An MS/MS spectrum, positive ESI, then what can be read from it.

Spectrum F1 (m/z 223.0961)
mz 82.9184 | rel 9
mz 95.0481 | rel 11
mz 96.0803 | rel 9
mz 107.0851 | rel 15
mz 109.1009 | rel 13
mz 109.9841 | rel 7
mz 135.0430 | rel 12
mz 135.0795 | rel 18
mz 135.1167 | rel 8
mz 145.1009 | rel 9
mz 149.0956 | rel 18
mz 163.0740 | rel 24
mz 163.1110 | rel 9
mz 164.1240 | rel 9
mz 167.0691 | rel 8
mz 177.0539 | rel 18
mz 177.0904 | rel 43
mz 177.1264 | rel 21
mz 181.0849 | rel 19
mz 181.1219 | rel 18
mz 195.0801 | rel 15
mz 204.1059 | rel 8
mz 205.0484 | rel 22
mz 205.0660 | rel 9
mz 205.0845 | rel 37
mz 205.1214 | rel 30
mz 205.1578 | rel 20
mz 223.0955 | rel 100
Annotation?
Composition C12H15O4+; not identified further. tR 13 s.
Peaks:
223.0955 C12H15O4+ precursor
205.0845 C12H13O3+
181.0849 C10H13O3+
177.0904 C11H13O2+
177.0539 C10H9O3+
167.0691 C9H11O3+
163.0740 C10H11O2+
149.0956 C10H13O+
145.1009 C11H13+
135.1167 C10H15+
135.0795 C9H11O+
135.0430 C8H7O2+
109.1009 C8H13+
107.0851 C8H11+
95.0481 C6H7O+

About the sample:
Source given for the study: environmental samples
Mass spectrometer: LTQ Orbitrap Elite
Study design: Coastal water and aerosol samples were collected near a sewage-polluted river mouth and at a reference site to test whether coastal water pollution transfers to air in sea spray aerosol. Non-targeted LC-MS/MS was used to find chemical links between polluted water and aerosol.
This injection: material: sea spray aerosol on filter
Dataset: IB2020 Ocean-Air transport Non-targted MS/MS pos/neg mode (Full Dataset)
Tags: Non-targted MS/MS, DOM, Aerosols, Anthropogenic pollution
